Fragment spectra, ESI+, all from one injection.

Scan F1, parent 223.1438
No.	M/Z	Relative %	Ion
1	70.066	33	C4H8N+ (loss of C8H11NO2)
2	84.081	12	C5H10N+ (loss of C7H9NO2)
3	86.097	28	C5H12N+ (loss of C7H7NO2)
4	93.070	12	C7H9+ (loss of C5H10N2O2)
5	94.029	16	C5H4NO+ (loss of C7H15NO)
6	97.065	11	C6H9O+ (loss of C6H10N2O)
7	100.076	20	C5H10NO+ (loss of C7H9NO)
8	101.060	12	C5H9O2+ (loss of C7H10N2)
9	110.060	20	C6H8NO+ (loss of C6H11NO)
10	111.092	19	C6H11N2+ (loss of C6H8O2)
11	112.113	10	C7H14N+ (loss of C5H5NO2)
12	114.092	25	C6H12NO+ (loss of C6H7NO)
13	122.060	16	C7H8NO+ (loss of C5H11NO)
14	122.097	12	C8H12N+ (loss of C4H7NO2)
15	123.081	37	C8H11O+ (loss of C4H8N2O)
16	125.071	10	C6H9N2O+ (loss of C6H10O)
17	126.092	15	C7H12NO+ (loss of C5H7NO)
18	133.101	10	C10H13+ (loss of C2H6N2O2)
19	138.055	11	C7H8NO2+ (loss of C5H11N)
20	150.092	9	C9H12NO+ (loss of C3H7NO)
21	163.111	11
22	164.107	24	C10H14NO+ (loss of C2H5NO)
23	165.103	12	C9H13N2O+ (loss of C3H6O)
24	177.104	14
25	178.087	11	C10H12NO2+ (loss of C2H7N)
26	178.123	39	C11H16NO+ (loss of CH3NO)
27	179.119	37	C10H15N2O+ (loss of C2H4O)
28	191.119	13	C11H15N2O+ (loss of CH4O)
29	192.103	21	C11H14NO2+ (loss of CH5N)
30	195.150	12	C11H19N2O+ (loss of CO)
31	204.102	13
32	205.097	17
33	205.136	20
34	206.118	47	C12H16NO2+ (loss of NH3)
35	206.156	11
36	223.145	100	precursor
Interpretation: Composition C12H19N2O2+; not identified further. Observed at 3.0 min.

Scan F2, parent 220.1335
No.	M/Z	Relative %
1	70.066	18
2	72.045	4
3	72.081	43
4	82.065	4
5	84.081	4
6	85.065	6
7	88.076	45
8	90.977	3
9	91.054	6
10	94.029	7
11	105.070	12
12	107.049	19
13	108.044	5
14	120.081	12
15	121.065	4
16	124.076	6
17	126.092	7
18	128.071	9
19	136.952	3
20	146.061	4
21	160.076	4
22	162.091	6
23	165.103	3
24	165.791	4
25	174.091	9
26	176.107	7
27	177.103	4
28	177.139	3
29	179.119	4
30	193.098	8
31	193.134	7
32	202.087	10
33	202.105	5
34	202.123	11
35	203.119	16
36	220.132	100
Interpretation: Not annotated. Observed at 3.0 min.

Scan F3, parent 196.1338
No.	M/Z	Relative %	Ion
1	57.070	7	C4H9+ (loss of C7H9NO2)
2	69.070	10	C5H9+ (loss of C6H9NO2)
3	70.065	17	C4H8N+ (loss of C7H10O2)
4	72.081	8	C4H10N+ (loss of C7H8O2)
5	81.070	9	C6H9+ (loss of C5H9NO2)
6	83.049	11	C5H7O+ (loss of C6H11NO)
7	84.045	7	C4H6NO+ (loss of C7H12O)
8	84.081	8	C5H10N+ (loss of C6H8O2)
9	85.065	7	C5H9O+ (loss of C6H9NO)
10	86.097	13	C5H12N+ (loss of C6H6O2)
11	93.070	8	C7H9+ (loss of C4H9NO2)
12	95.085	22	C7H11+ (loss of C4H7NO2)
13	97.065	27	C6H9O+ (loss of C5H9NO)
14	105.071	6	C8H9+ (loss of C3H9NO2)
15	108.081	9	C7H10N+ (loss of C4H8O2)
16	109.065	7	C7H9O+ (loss of C4H9NO)
17	109.101	12	C8H13+ (loss of C3H5NO2)
18	110.060	14	C6H8NO+ (loss of C5H10O)
19	112.076	7	C6H10NO+ (loss of C5H8O)
20	119.086	7	C9H11+ (loss of C2H7NO2)
21	123.081	9	C8H11O+ (loss of C3H7NO)
22	135.081	7	C9H11O+ (loss of C2H7NO)
23	136.076	16	C8H10NO+ (loss of C3H8O)
24	136.113	13	C9H14N+ (loss of C2H4O2)
25	137.097	44	C9H13O+ (loss of C2H5NO)
26	138.091	8	C8H12NO+ (loss of C3H6O)
27	139.076	15	C8H11O2+ (loss of C3H7N)
28	140.071	9	C7H10NO2+ (loss of C4H8)
29	150.092	16	C9H12NO+ (loss of C2H6O)
30	151.112	13	C10H15O+ (loss of CH3NO)
31	164.107	32	C10H14NO+ (loss of CH4O)
32	168.138	13	C10H18NO+ (loss of CO)
33	178.086	16
34	178.123	42	C11H16NO+ (loss of H2O)
35	179.106	11	C11H15O2+ (loss of NH3)
36	196.134	100	precursor
Interpretation: Composition C11H18NO2+; not identified further. Observed at 3.1 min.

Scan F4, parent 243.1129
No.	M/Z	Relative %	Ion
1	70.065	1	C4H8N+ (loss of C10H7NO2)
2	75.884	1
3	82.065	2	C5H8N+ (loss of C9H7NO2)
4	97.065	2	C6H9O+ (loss of C8H6N2O)
5	121.101	1
6	123.081	3	C8H11O+ (loss of C6H4N2O)
7	129.011	1
8	131.049	2	C9H7O+ (loss of C5H8N2O)
9	152.907	1
10	169.086	2
11	187.087	3	C11H11N2O+ (loss of C3H4O)
12	199.087	5	C12H11N2O+ (loss of C2H4O)
13	215.118	4	C13H15N2O+ (loss of CO)
14	243.113	100	precursor
Interpretation: Best ion formula, uncertain: C14H15N2O2+. Observed at 3.1 min.

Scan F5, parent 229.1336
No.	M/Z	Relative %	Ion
1	70.065	7	C4H8N+ (loss of C10H9NO)
2	72.081	4	C4H10N+ (loss of C10H7NO)
3	81.070	7	C6H9+ (loss of C8H8N2O)
4	86.096	3	C5H12N+ (loss of C9H5NO)
5	91.054	8	C7H7+ (loss of C7H10N2O)
6	95.085	3	C7H11+ (loss of C7H6N2O)
7	97.065	4	C6H9O+ (loss of C8H8N2)
8	107.085	5	C8H11+ (loss of C6H6N2O)
9	109.065	26	C7H9O+ (loss of C7H8N2)
10	109.101	4	C8H13+ (loss of C6H4N2O)
11	111.044	3
12	111.081	5	C7H11O+ (loss of C7H6N2)
13	123.081	15	C8H11O+ (loss of C6H6N2)
14	123.117	4
15	124.084	3
16	127.076	5
17	135.081	4	C9H11O+ (loss of C5H6N2)
18	138.079	4	C7H10N2O+•
19	147.116	5	C11H15+ (loss of C3H2N2O)
20	151.112	4	C10H15O+ (loss of C4H2N2)
21	153.055	3
22	155.070	5
23	165.127	5
24	169.086	8
25	175.112	5	C12H15O+ (loss of C2H2N2)
26	184.112	8	C13H14N+ (loss of CH3NO)
27	187.086	3
28	193.123	6
29	201.103	4	C12H13N2O+ (loss of C2H4)
30	201.139	5	C13H17N2+ (loss of CO)
31	210.091	4
32	211.087	4
33	211.112	4
34	211.131	15
35	212.146	10
36	229.133	100	precursor
Interpretation: Ion C14H17N2O+, likely [M+H]+ of C14H16N2O; structure open. Observed at 3.2 min.

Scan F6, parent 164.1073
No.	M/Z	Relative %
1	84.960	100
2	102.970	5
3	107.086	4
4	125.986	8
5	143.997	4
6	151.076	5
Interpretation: Unknown. Observed at 3.2 min.

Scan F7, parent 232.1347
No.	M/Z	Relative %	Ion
1	57.034	6	C3H5O+ (loss of C11H13NO)
2	69.070	6	C5H9+ (loss of C9H9NO2)
3	70.066	8	C4H8N+ (loss of C10H10O2)
4	82.029	100	C4H4NO+ (loss of C10H14O)
5	83.096	6
6	84.081	10	C5H10N+ (loss of C9H8O2)
7	93.070	6	C7H9+ (loss of C7H9NO2)
8	95.086	13	C7H11+ (loss of C7H7NO2)
9	97.065	50	C6H9O+ (loss of C8H9NO)
10	98.060	7	C5H8NO+ (loss of C9H10O)
11	99.044	14	C5H7O2+ (loss of C9H11N)
12	101.060	7	C5H9O2+ (loss of C9H9N)
13	105.070	7	C8H9+ (loss of C6H9NO2)
14	107.049	6	C7H7O+ (loss of C7H11NO)
15	108.081	5	C7H10N+ (loss of C7H8O2)
16	109.101	14	C8H13+ (loss of C6H5NO2)
17	113.060	8	C6H9O2+ (loss of C8H9N)
18	115.076	6	C6H11O2+ (loss of C8H7N)
19	123.081	14	C8H11O+ (loss of C6H7NO)
20	131.050	14	C9H7O+ (loss of C5H11NO)
21	137.097	17	C9H13O+ (loss of C5H5NO)
22	138.092	8	C8H12NO+ (loss of C6H6O)
23	155.107	29	C9H15O2+ (loss of C5H3N)
24	159.920	6
25	172.098	9
26	173.096	6	C12H13O+ (loss of C2H5NO)
27	188.108	12	C12H14NO+ (loss of C2H4O)
28	190.087	80	C11H12NO2+ (loss of C3H6)
29	214.123	19	C14H16NO+ (loss of H2O)
Interpretation: Composition C14H18NO2+; not identified further. Observed at 3.5 min.

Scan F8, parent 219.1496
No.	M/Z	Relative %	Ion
1	70.066	5	C4H8N+ (loss of C9H11NO)
2	74.887	3
3	81.070	4	C6H9+ (loss of C7H10N2O)
4	94.065	4	C6H8N+ (loss of C7H11NO)
5	105.070	33	C8H9+ (loss of C5H10N2O)
6	108.081	6	C7H10N+ (loss of C6H9NO)
7	120.081	5	C8H10N+ (loss of C5H9NO)
8	122.096	5	C8H12N+ (loss of C5H7NO)
9	123.080	5	C8H11O+ (loss of C5H8N2)
10	134.097	12	C9H12N+ (loss of C4H7NO)
11	135.092	4	C8H11N2+ (loss of C5H8O)
12	136.076	5	C8H10NO+ (loss of C5H9N)
13	139.087	20	C7H11N2O+ (loss of C6H8)
14	140.965	4
15	146.061	5	C9H8NO+ (loss of C4H11N)
16	146.097	8	C10H12N+ (loss of C3H7NO)
17	152.107	4	C9H14NO+ (loss of C4H5N)
18	158.097	13	C11H12N+ (loss of C2H7NO)
19	159.117	4	C12H15+ (loss of CH4N2O)
20	160.076	5	C10H10NO+ (loss of C3H9N)
21	160.112	6	C11H14N+ (loss of C2H5NO)
22	163.087	5	C9H11N2O+ (loss of C4H8)
23	174.128	83	C12H16N+ (loss of CH3NO)
24	176.144	6	C12H18N+ (loss of HNCO)
25	177.103	5	C10H13N2O+ (loss of C3H6)
26	188.107	32	C12H14NO+ (loss of CH5N)
27	191.155	7	C12H19N2+ (loss of CO)
28	194.113	4
29	200.108	3
30	202.122	11	C13H16NO+ (loss of NH3)
31	202.160	4
32	202.849	4
33	203.119	4	C12H15N2O+ (loss of CH4)
34	219.150	100	precursor
Interpretation: Ion C13H19N2O+, likely [M+H]+ of C13H18N2O; structure open. Observed at 3.7 min.

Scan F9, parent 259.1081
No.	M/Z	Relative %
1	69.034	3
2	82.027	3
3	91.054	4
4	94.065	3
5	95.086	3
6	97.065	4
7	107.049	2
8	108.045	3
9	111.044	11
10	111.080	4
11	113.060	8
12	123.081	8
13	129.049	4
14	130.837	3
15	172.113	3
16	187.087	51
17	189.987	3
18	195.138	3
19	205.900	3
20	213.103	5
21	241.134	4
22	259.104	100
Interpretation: Unknown. Observed at 3.8 min.

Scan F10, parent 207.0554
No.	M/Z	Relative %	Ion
1	84.960	12
2	91.054	3
3	125.987	4
4	149.133	5
5	179.061	100	C12H7N2+ (loss of CO)
6	180.064	6
7	190.124	4
8	197.072	11
9	207.056	86	precursor
Interpretation: Composition C13H7N2O+; not identified further. Observed at 3.9 min.
Ranked candidates for C13H8N2O2 [M+H-H2O]+: phenazine-1-carboxylic acid, O=C(O)c1cccc2nc3ccccc3nc12 (0.30); something else (0.70)

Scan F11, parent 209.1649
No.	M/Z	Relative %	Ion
1	53.029	1
2	78.916	1
3	86.097	2	C5H12N+ (loss of C7H9NO)
4	94.029	4	C5H4NO+ (loss of C7H17N)
5	96.081	2	C6H10N+ (loss of C6H11NO)
6	107.086	2	C8H11+ (loss of C4H10N2O)
7	111.092	4	C6H11N2+ (loss of C6H10O)
8	123.081	4	C8H11O+ (loss of C4H10N2)
9	128.034	1
10	135.117	1	C10H15+ (loss of C2H6N2O)
11	145.010	2
12	149.096	3	C10H13O+ (loss of C2H8N2)
13	149.132	2	C11H17+ (loss of CH4N2O)
14	151.076	3
15	151.113	2	C10H15O+ (loss of C2H6N2)
16	164.107	2	C10H14NO+ (loss of C2H7N)
17	167.107	2
18	167.119	12	C9H15N2O+ (loss of C3H6)
19	178.123	2	C11H16NO+ (loss of CH5N)
20	191.144	1
21	192.139	2	C12H18NO+ (loss of NH3)
22	201.116	1
23	209.165	100	precursor
Interpretation: Best ion formula, uncertain: C12H21N2O+. Observed at 4.0 min.
Ranked candidates for C12H20N2O [M+H]+: CC(C)C12CN3CN(CC(C)(C3)C1=O)C2 (in silico) (0.08); 6,6-dimethyl-3-propyl-3a,5,7,7a-tetrahydro-1H-indazol-4-one, CCCC1=NNC2CC(C)(C)CC(=O)C12 (0.04); something else (0.88)

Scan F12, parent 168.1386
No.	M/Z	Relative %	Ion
1	55.055	14	C4H7+ (loss of C6H11NO)
2	69.034	8	C4H5O+ (loss of C6H13N)
3	69.070	38	C5H9+ (loss of C5H9NO)
4	71.086	11	C5H11+ (loss of C5H7NO)
5	72.045	12	C3H6NO+ (loss of C7H12)
6	81.070	20	C6H9+ (loss of C4H9NO)
7	83.049	27	C5H7O+ (loss of C5H11N)
8	83.086	34	C6H11+ (loss of C4H7NO)
9	86.060	20	C4H8NO+ (loss of C6H10)
10	88.953	31
11	93.070	19	C7H9+ (loss of C3H9NO)
12	95.085	13	C7H11+ (loss of C3H7NO)
13	97.065	16	C6H9O+ (loss of C4H9N)
14	99.080	10	C6H11O+ (loss of C4H7N)
15	100.076	22	C5H10NO+ (loss of C5H8)
16	100.112	100	C6H14N+ (loss of C4H4O)
17	107.086	27	C8H11+ (loss of C2H7NO)
18	109.065	25	C7H9O+ (loss of C3H9N)
19	110.068	28
20	111.044	29
21	111.081	81	C7H11O+ (loss of C3H7N)
22	112.048	12
23	113.060	41
24	123.117	15	C9H15+ (loss of CH3NO)
25	125.097	56	C8H13O+ (loss of C2H5N)
26	127.076	10
27	128.108	13	C7H14NO+ (loss of C3H4)
28	128.144	16
29	151.111	9
30	153.092	10
Interpretation: Composition C10H18NO+; not identified further. Observed at 4.0 min.

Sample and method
Source: Homo sapiens
Acquired on: Q Exactive
Method: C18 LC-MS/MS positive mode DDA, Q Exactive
Treatment: hydrogen peroxide bleaching
Material: tooth crown (enamel and dentin)
Title: phase 3 300 human teeth samples
